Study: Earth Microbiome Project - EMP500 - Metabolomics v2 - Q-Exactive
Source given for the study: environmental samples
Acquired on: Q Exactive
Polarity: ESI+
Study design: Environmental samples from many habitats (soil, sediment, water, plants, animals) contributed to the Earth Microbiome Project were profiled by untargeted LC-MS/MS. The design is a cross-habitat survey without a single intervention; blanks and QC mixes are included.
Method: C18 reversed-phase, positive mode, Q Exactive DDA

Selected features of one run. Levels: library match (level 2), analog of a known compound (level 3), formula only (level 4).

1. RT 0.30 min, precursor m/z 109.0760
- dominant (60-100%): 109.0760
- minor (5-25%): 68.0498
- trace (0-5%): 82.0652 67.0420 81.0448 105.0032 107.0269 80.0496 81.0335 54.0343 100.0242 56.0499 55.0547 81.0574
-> The ion is C6H9N2+. Estimated probability 1.00.
Peaks: 109.0760 C6H9N2+ precursor; 82.0652 C5H8N+ (loss of HCN); 81.0448 C4H5N2+ (loss of C2H4); 80.0496 C5H6N+ (loss of CH3N); 68.0498 C4H6N+ (loss of C2H3N)

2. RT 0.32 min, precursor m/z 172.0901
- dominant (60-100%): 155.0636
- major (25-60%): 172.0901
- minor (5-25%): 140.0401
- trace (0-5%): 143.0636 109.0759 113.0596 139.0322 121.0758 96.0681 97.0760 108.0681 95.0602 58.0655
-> Ion C7H14N3S+, likely [M+H]+ of C7H13N3S; structure open. Likely class: Thioethers. Estimated probability 0.96.
Candidates for C7H13N3S [M+H]+, with the chance of each: CSc1c(CCN)ncn1C (in silico) 15%; 2-(3-methyl-2-methylsulfanylimidazol-4-yl)ethanamine, CSc1ncc(CCN)n1C 9%; CSc1nc(CCN)cn1C (in silico) 3%; CSc1ncn(C)c1CCN (in silico) 3%; other 70%
Peaks: 172.0901 C7H14N3S+ precursor; 155.0636 C7H11N2S+ (loss of NH3); 140.0401 C6H8N2S+•

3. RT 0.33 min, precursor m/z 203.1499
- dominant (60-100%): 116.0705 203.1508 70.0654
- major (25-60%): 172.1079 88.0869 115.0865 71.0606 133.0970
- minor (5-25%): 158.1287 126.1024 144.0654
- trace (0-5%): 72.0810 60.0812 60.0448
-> Putatively Symmetric dimethylarginine (C8H18N4O2, [M+H]+): OC(=O)C(N)CCCNC(=NC)NC Alternative with the same formula: N,N-dimethylarginine (CN(C)C(=N)NCCCC(N)C(=O)O). Compound class: Carboxylic acids and derivatives.
Peaks: 203.1508 C8H19N4O2+ precursor; 172.1079 C7H14N3O2+ (loss of CH5N); 158.1287 C7H16N3O+ (loss of CH3NO); 133.0970 C5H13N2O2+ (loss of C3H6N2); 126.1024 C6H12N3+ (loss of C2H7NO2); 116.0705 C5H10NO2+ (loss of C3H9N3); 115.0865 C5H11N2O+ (loss of C3H8N2O); 88.0869 C3H10N3+; 72.0810 C4H10N+; 71.0606 C3H7N2+; 70.0654 C4H8N+

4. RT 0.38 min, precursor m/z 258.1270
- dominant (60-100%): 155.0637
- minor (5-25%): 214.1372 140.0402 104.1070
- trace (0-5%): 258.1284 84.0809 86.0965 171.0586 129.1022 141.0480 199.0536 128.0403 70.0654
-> Formula only (level 4): C11H19N3O2S, [M+H]+.
Peaks: 258.1284 C11H20N3O2S+ precursor; 214.1372 C10H20N3S+ (loss of CO2); 155.0637 C7H11N2S+; 140.0402 C6H8N2S+•; 104.1070 C5H14NO+

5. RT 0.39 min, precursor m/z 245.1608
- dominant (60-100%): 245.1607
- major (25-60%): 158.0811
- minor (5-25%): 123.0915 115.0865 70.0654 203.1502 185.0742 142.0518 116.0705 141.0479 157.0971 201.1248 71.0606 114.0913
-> Ion C10H21N4O3+, likely [M+H]+ of C10H20N4O3; structure open. Likely class: Carboxylic acids and derivatives. Estimated probability 0.94.
Candidates for C10H20N4O3 [M+H]+, with the chance of each: CC(=O)NC(CCCNC(=N)N(C)C)C(=O)O (in silico) 10%; CN=C(NC)NCCCC(NC(C)=O)C(=O)O (in silico) 4%; other 86%
Peaks: 245.1607 C10H21N4O3+ precursor; 203.1502 C8H19N4O2+ (loss of C2H2O); 158.0811 C7H12NO3+ (loss of C3H9N3); 157.0971 C7H13N2O2+ (loss of C3H8N2O); 123.0915 C7H11N2+; 116.0705 C5H10NO2+; 115.0865 C5H11N2O+; 114.0913 C6H12NO+; 71.0606 C3H7N2+; 70.0654 C4H8N+

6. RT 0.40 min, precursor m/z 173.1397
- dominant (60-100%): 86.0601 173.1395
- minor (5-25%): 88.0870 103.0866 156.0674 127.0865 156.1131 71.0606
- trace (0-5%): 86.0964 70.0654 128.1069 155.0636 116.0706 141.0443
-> Ion C7H17N4O+, likely [M+H]+ of C7H16N4O; structure open. Estimated probability 0.94.
Candidates for C7H16N4O [M+H]+, with the chance of each: N-[2-[(N,N'-dimethylcarbamimidoyl)amino]ethyl]acetamide, CN=C(NC)NCCNC(C)=O 10%; other 90%
Peaks: 173.1395 C7H17N4O+ precursor; 156.1131 C7H14N3O+ (loss of NH3); 127.0865 C6H11N2O+ (loss of CH6N2); 103.0866 C4H11N2O+ (loss of C3H6N2); 88.0870 C3H10N3+ (loss of C4H7NO); 86.0601 C4H8NO+ (loss of C3H9N3); 71.0606 C3H7N2+

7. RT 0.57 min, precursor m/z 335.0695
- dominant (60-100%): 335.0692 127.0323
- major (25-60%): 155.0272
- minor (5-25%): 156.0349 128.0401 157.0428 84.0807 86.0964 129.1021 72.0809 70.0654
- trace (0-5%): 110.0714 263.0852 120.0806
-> Formula only (level 4): C15H14N2O5S, [M+H]+.
Peaks: 335.0692 C15H15N2O5S+ precursor; 263.0852 C13H15N2O2S+ (loss of C2O3); 157.0428 C6H9N2OS+; 156.0349 C6H8N2OS+•; 155.0272 C6H7N2OS+; 127.0323 C5H7N2S+; 120.0806 C8H10N+; 84.0807 C5H10N+; 70.0654 C4H8N+

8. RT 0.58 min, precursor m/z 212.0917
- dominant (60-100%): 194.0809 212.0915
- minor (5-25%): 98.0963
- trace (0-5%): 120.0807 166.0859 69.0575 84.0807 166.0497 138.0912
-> Ion C10H14NO4+, likely [M+H]+ of C10H13NO4; structure open. Estimated probability 0.95.
Candidates for C10H13NO4 [M+H]+, with the chance of each: 6-Maleimidocaproic acid, O=C(O)CCCCCN1C(=O)C=CC1=O 26%; 5,5-diethyl-4-hydroxy-6-oxopyridine-3-carboxylic acid, CCC1(CC)C(=O)N=CC(C(=O)O)=C1O 8%; CN1CC(C)(C)Oc2c1coc2C(=O)O 7%; other 59%
Peaks: 212.0915 C10H14NO4+ precursor; 194.0809 C10H12NO3+ (loss of H2O); 98.0963 C6H12N+

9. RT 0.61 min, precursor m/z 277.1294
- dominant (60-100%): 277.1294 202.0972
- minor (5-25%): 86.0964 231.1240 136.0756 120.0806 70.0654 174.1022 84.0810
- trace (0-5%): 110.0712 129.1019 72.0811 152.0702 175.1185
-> Ion C13H17N4O3+, likely [M+H]+ of C13H16N4O3; structure open. Estimated probability 0.76.
Peaks: 277.1294 C13H17N4O3+ precursor; 231.1240 C12H15N4O+ (loss of CH2O2); 202.0972 C11H12N3O+ (loss of C2H5NO2); 174.1022 C10H12N3+; 136.0756 C8H10NO+; 129.1019 C6H13N2O+; 120.0806 C8H10N+; 110.0712 C5H8N3+; 86.0964 C5H12N+; 84.0810 C5H10N+; 72.0811 C4H10N+; 70.0654 C4H8N+

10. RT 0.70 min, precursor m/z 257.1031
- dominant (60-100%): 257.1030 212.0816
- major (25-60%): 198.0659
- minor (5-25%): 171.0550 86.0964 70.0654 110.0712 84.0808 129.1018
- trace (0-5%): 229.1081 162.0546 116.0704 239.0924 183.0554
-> The ion is C13H13N4O2+. Estimated probability 0.96.
Peaks: 257.1030 C13H13N4O2+ precursor; 239.0924 C13H11N4O+ (loss of H2O); 229.1081 C12H13N4O+ (loss of CO); 212.0816 C12H10N3O+ (loss of CH3NO); 198.0659 C11H8N3O+ (loss of C2H5NO); 183.0554 C11H7N2O+ (loss of C2H6N2O); 171.0550 C10H7N2O+ (loss of C3H6N2O); 162.0546 C9H8NO2+ (loss of C4H5N3); 110.0712 C5H8N3+; 70.0654 C4H8N+

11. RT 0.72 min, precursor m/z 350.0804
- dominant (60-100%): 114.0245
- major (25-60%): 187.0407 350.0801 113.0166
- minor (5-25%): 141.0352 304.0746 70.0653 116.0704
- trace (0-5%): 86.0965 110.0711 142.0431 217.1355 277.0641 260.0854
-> C15H16N3O5S+ fits the precursor and fragments; [M+H]+ of C15H15N3O5S. Structure not assigned.
Peaks: 350.0801 C15H16N3O5S+ precursor; 304.0746 C14H14N3O3S+ (loss of CH2O2); 141.0352 C5H7N3S+•; 116.0704 C5H10NO2+; 113.0166 C4H5N2S+; 70.0653 C4H8N+

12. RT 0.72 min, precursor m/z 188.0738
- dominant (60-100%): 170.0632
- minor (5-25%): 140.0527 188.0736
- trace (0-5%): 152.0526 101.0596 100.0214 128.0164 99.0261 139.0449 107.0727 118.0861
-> Ion C8H14NO2S+, likely [M+H]+ of C8H13NO2S; structure open. Likely class: Azoles. Estimated probability 0.99.
Peaks: 188.0736 C8H14NO2S+ precursor; 170.0632 C8H12NOS+ (loss of H2O); 152.0526 C8H10NS+ (loss of 2 H2O); 140.0527 C7H10NS+ (loss of CH4O2)

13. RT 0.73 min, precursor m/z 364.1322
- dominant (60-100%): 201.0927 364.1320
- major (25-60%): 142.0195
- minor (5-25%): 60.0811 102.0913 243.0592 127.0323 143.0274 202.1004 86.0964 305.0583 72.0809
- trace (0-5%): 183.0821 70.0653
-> Ion formula probably C17H22N3O4S+. Estimated probability 0.70.
Peaks: 364.1320 C17H22N3O4S+ precursor; 305.0583 C14H13N2O4S+ (loss of C3H9N); 243.0592 C13H11N2OS+; 202.1004 C8H16N3OS+; 143.0274 C5H7N2OS+; 142.0195 C5H6N2OS+•; 127.0323 C5H7N2S+; 102.0913 C5H12NO+; 86.0964 C5H12N+; 72.0809 C4H10N+; 70.0653 C4H8N+; 60.0811 C3H10N+

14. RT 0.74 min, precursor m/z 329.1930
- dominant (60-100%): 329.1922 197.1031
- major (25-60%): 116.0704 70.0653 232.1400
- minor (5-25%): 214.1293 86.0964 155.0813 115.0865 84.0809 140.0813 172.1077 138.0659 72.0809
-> Ion C13H25N6O4+, likely [M+H]+ of C13H24N6O4; structure open. Likely class: Polypeptides. Estimated probability 0.99.
Peaks: 329.1922 C13H25N6O4+ precursor; 232.1400 C8H18N5O3+ (loss of C5H7NO); 214.1293 C8H16N5O2+; 197.1031 C8H13N4O2+; 172.1077 C7H14N3O2+; 155.0813 C7H11N2O2+; 140.0813 C6H10N3O+; 138.0659 C6H8N3O+; 116.0704 C5H10NO2+; 115.0865 C5H11N2O+; 86.0964 C5H12N+; 84.0809 C5H10N+; 72.0809 C4H10N+; 70.0653 C4H8N+

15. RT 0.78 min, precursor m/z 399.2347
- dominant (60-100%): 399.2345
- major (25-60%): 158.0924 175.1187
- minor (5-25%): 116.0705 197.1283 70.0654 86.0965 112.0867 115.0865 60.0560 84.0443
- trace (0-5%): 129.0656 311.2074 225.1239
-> Ion C17H31N6O5+, likely [M+H]+ of C17H30N6O5; structure open. Likely class: Polypeptides. Estimated probability 0.98.
Candidates for C17H30N6O5 [M+H]+, with the chance of each: CC(C)CC(NC(=O)C1CCC(=O)N1)C(=O)NC(CCCN=C(N)N)C(=O)O 45%; Pyroglutamylisoleucylarginine, CCC(C)C(NC(=O)C1CCC(=O)N1)C(=O)NC(CCCN=C(N)N)C(=O)O 12%; other 43%
Peaks: 399.2345 C17H31N6O5+ precursor; 311.2074 C15H27N4O3+ (loss of C2H4N2O2); 225.1239 C11H17N2O3+; 197.1283 C10H17N2O2+; 175.1187 C6H15N4O2+; 158.0924 C6H12N3O2+; 129.0656 C5H9N2O2+; 116.0705 C5H10NO2+; 115.0865 C5H11N2O+; 112.0867 C5H10N3+; 86.0965 C5H12N+; 84.0443 C4H6NO+; 70.0654 C4H8N+

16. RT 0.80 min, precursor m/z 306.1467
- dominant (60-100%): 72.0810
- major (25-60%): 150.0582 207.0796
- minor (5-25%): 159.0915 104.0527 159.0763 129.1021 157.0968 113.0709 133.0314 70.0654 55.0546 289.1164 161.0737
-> Ion C12H24N3O4S+, likely [M+H]+ of C12H23N3O4S; structure open. Likely class: Carboxylic acids and derivatives. Estimated probability 0.95.
Candidates for C12H23N3O4S [M+H]+, with the chance of each: Val-Gly-Met, CSCCC(NC(=O)CNC(=O)C(N)C(C)C)C(=O)O 23%; Gly-Val-Met, CSCCC(NC(=O)C(NC(=O)CN)C(C)C)C(=O)O 10%; other 67%
Peaks: 207.0796 C7H15N2O3S+ (loss of C5H9NO); 161.0737 C6H13N2OS+; 159.0915 C10H11N2+; 159.0763 C6H11N2O3+; 157.0968 C7H13N2O2+; 150.0582 C5H12NO2S+; 133.0314 C5H9O2S+; 129.1021 C6H13N2O+; 113.0709 C5H9N2O+; 104.0527 C4H10NS+; 72.0810 C4H10N+; 70.0654 C4H8N+; 55.0546 C4H7+

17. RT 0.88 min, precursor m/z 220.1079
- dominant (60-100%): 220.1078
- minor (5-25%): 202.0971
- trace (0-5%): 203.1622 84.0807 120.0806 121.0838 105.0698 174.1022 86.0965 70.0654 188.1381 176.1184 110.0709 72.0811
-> The ion is C11H14N3O2+. Estimated probability 0.94.
Candidates for C11H15N3O3 [M+H-H2O]+, with the chance of each: CC(C)=CC(=O)NC(Cc1cnc[nH]1)C(=O)O 7%; CC=C(C)C(=O)NC(Cc1cnc[nH]1)C(=O)O 5%; O=C(NC(Cc1cnc[nH]1)C(=O)O)C1CCC1 4%; 3-(1H-imidazol-5-yl)-2-(pent-4-enoylamino)propanoic acid, C=CCCC(=O)NC(Cc1cnc[nH]1)C(=O)O 3%; other 81%
Peaks: 220.1078 C11H14N3O2+ precursor; 202.0971 C11H12N3O+ (loss of H2O); 176.1184 C10H14N3+ (loss of CO2); 174.1022 C10H12N3+ (loss of CH2O2); 120.0806 C8H10N+; 110.0709 C5H8N3+; 105.0698 C8H9+; 84.0807 C5H10N+; 72.0811 C4H10N+; 70.0654 C4H8N+

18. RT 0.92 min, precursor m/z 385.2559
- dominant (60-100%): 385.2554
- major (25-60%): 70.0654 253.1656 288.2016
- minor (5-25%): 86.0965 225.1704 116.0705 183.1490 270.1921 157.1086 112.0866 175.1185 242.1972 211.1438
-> Ion C17H33N6O4+, likely [M+H]+ of C17H32N6O4; structure open. Estimated probability 0.97.
Peaks: 385.2554 C17H33N6O4+ precursor; 270.1921 C12H24N5O2+; 253.1656 C12H21N4O2+; 242.1972 C11H24N5O+; 225.1704 C11H21N4O+; 211.1438 C11H19N2O2+; 183.1490 C10H19N2O+; 175.1185 C6H15N4O2+; 157.1086 C6H13N4O+; 116.0705 C5H10NO2+; 112.0866 C5H10N3+; 86.0965 C5H12N+; 70.0654 C4H8N+

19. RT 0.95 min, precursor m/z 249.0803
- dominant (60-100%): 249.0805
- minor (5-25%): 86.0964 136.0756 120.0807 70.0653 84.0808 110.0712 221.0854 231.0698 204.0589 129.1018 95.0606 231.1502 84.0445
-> Ion C11H13N4OS+; neutral C11H12N4OS, RDBE 8; structure open.
Peaks: 249.0805 C11H13N4OS+ precursor; 231.0698 C11H11N4S+ (loss of H2O); 221.0854 C10H13N4S+ (loss of CO); 204.0589 C10H10N3S+ (loss of CH3NO); 136.0756 C8H10NO+; 120.0807 C8H10N+; 110.0712 C5H8N3+; 95.0606 C5H7N2+; 84.0808 C5H10N+; 84.0445 C4H6NO+; 70.0653 C4H8N+

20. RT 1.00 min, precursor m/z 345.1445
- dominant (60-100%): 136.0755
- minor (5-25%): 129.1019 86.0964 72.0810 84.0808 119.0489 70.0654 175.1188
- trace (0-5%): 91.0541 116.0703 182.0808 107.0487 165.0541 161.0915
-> [M+H]+ of C18H20N2O5. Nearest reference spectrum Tyr-Tyr, NC(Cc1ccc(O)cc1)C(O)=NC(Cc1ccc(O)cc1)C(=O)O; the fit is partial, so an isomer is as likely. Class: Organic acids and derivatives > Carboxylic acids and derivatives.
Peaks: 182.0808 C9H12NO3+; 165.0541 C9H9O3+; 136.0755 C8H10NO+; 119.0489 C8H7O+; 107.0487 C7H7O+; 91.0541 C7H7+

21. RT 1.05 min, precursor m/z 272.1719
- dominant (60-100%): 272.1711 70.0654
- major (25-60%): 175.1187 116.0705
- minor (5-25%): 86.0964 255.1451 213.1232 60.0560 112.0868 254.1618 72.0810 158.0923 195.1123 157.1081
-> Ion C11H22N5O3+, likely [M+H]+ of C11H21N5O3; structure open. Likely class: Carboxylic acids and derivatives. Estimated probability 0.97.
Peaks: 272.1711 C11H22N5O3+ precursor; 255.1451 C11H19N4O3+ (loss of NH3); 254.1618 C11H20N5O2+ (loss of H2O); 213.1232 C10H17N2O3+ (loss of CH5N3); 195.1123 C10H15N2O2+ (loss of CH7N3O); 175.1187 C6H15N4O2+ (loss of C5H7NO); 158.0923 C6H12N3O2+; 157.1081 C6H13N4O+; 116.0705 C5H10NO2+; 112.0868 C5H10N3+; 86.0964 C5H12N+; 72.0810 C4H10N+; 70.0654 C4H8N+

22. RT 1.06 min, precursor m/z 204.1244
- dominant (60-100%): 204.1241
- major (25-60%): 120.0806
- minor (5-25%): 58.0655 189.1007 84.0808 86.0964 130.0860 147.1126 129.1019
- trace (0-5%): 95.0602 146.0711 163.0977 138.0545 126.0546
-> Ion formula probably C10H14N5+. Estimated probability 0.89.
Peaks: 204.1241 C10H14N5+ precursor; 189.1007 C9H11N5+•; 163.0977 C8H11N4+ (loss of C2H3N); 146.0711 C8H8N3+ (loss of C2H6N2); 120.0806 C8H10N+ (loss of C2H4N4); 95.0602 C5H7N2+; 84.0808 C5H10N+; 58.0655 C3H8N+

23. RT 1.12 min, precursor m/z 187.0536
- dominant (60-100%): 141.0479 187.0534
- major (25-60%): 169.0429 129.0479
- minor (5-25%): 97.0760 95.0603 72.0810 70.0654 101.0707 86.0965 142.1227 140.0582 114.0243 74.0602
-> Ion C7H11N2O2S+, likely [M+H]+ of C7H10N2O2S; structure open. Estimated probability 0.95.
Peaks: 187.0534 C7H11N2O2S+ precursor; 169.0429 C7H9N2OS+ (loss of H2O); 141.0479 C6H9N2S+ (loss of CH2O2); 129.0479 C5H9N2S+ (loss of C2H2O2); 101.0707 C4H9N2O+ (loss of C3H2OS); 97.0760 C5H9N2+ (loss of C2H2O2S); 95.0603 C5H7N2+ (loss of C2H4O2S); 74.0602 C3H8NO+; 72.0810 C4H10N+; 70.0654 C4H8N+

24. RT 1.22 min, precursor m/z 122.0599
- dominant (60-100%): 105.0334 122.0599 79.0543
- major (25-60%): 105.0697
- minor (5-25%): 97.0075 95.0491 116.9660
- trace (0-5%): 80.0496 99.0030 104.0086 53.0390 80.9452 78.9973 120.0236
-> The ion is C7H8NO+. Likely class: Benzene and substituted derivatives. Estimated probability 1.00.
Peaks: 122.0599 C7H8NO+ precursor; 105.0334 C7H5O+ (loss of NH3); 95.0491 C6H7O+ (loss of HCN); 79.0543 C6H7+ (loss of HNCO)

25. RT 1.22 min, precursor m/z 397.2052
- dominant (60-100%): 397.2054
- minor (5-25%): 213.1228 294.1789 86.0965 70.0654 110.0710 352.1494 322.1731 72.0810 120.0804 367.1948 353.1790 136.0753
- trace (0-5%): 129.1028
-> Ion C16H30N4NaO6+, likely [M+Na]+ of C16H30N4O6; structure open. This ion alone may not settle the call. Estimated probability 0.90.
Peaks: 397.2054 C16H30N4NaO6+ precursor; 367.1948 C15H28N4NaO5+ (loss of CH2O); 353.1790 C14H26N4NaO5+ (loss of C2H4O); 322.1731 C14H25N3NaO4+ (loss of C2H5NO2); 294.1789 C13H25N3NaO3+; 213.1228 C10H17N2O3+; 136.0753 C8H10NO+; 129.1028 C6H13N2O+; 120.0804 C8H10N+; 110.0710 C5H8N3+; 86.0965 C5H12N+; 72.0810 C4H10N+; 70.0654 C4H8N+

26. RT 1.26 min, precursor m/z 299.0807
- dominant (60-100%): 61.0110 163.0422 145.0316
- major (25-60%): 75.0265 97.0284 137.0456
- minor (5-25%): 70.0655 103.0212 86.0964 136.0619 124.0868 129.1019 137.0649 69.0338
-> Formula C11H14N4O4S, ion [M+H]+. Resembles 5'-Methylthioinosine (CSCC1OC(n2cnc3c(=O)nc[nH]c32)C(O)C1O) but not peak for peak; possibly an isomer. Class: Nucleosides, nucleotides, and analogues / 5-deoxyribonucleosides.
Peaks: 163.0422 C6H11O3S+; 145.0316 C6H9O2S+; 137.0456 C5H5N4O+; 103.0212 C4H7OS+; 97.0284 C5H5O2+; 75.0265 C3H7S+; 69.0338 C4H5O+; 61.0110 C2H5S+

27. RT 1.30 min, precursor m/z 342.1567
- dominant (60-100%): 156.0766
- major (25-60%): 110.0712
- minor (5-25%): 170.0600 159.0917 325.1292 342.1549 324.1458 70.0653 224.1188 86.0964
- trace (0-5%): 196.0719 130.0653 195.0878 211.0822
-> The ion is C17H20N5O3+. Likely class: Carboxylic acids and derivatives. Estimated probability 0.99.
Peaks: 342.1549 C17H20N5O3+ precursor; 325.1292 C17H17N4O3+ (loss of NH3); 324.1458 C17H18N5O2+ (loss of H2O); 224.1188 C14H14N3+; 196.0719 C8H10N3O3+; 170.0600 C11H8NO+; 159.0917 C10H11N2+; 156.0766 C6H10N3O2+; 130.0653 C9H8N+; 110.0712 C5H8N3+; 86.0964 C5H12N+; 70.0653 C4H8N+

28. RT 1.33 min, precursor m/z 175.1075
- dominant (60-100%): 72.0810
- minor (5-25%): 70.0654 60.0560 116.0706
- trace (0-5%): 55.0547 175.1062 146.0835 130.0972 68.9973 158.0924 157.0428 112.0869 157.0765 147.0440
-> Ion C7H15N2O3+, likely [M+H]+ of C7H14N2O3; structure open. Likely class: Carboxylic acids and derivatives. Estimated probability 0.98.
Candidates for C7H14N2O3 [M+H]+, with the chance of each: val-gly, CC(C)C(N)C(=O)NCC(=O)O 27%; Gly-Val, CC(C)C(NC(=O)CN)C(=O)O 14%; other 59%
Peaks: 175.1062 C7H15N2O3+ precursor; 116.0706 C5H10NO2+ (loss of C2H5NO); 72.0810 C4H10N+; 70.0654 C4H8N+; 55.0547 C4H7+

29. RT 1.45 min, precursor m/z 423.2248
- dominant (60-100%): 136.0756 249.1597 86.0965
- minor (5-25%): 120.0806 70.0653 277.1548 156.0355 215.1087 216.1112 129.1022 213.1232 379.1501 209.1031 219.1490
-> Ion C20H31N4O6+, likely [M+H]+ of C20H30N4O6; structure open. Likely class: Polypeptides. Estimated probability 0.94.
Peaks: 277.1548 C15H21N2O3+; 249.1597 C14H21N2O2+; 219.1490 C13H19N2O+; 213.1232 C10H17N2O3+; 209.1031 C9H13N4O2+; 136.0756 C8H10NO+; 129.1022 C6H13N2O+; 120.0806 C8H10N+; 86.0965 C5H12N+; 70.0653 C4H8N+

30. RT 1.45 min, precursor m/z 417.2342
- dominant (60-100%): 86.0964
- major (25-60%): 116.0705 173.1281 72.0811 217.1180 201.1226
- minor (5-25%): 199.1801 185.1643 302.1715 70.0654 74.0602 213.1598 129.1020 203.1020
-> Ion C18H33N4O7+, likely [M+H]+ of C18H32N4O7; structure open. Likely class: Polypeptides. Estimated probability 0.94.
Peaks: 302.1715 C13H24N3O5+; 217.1180 C9H17N2O4+; 213.1598 C11H21N2O2+; 203.1020 C8H15N2O4+; 201.1226 C9H17N2O3+; 199.1801 C11H23N2O+; 185.1643 C10H21N2O+; 173.1281 C8H17N2O2+; 129.1020 C6H13N2O+; 116.0705 C5H10NO2+; 86.0964 C5H12N+; 74.0602 C3H8NO+; 72.0811 C4H10N+; 70.0654 C4H8N+
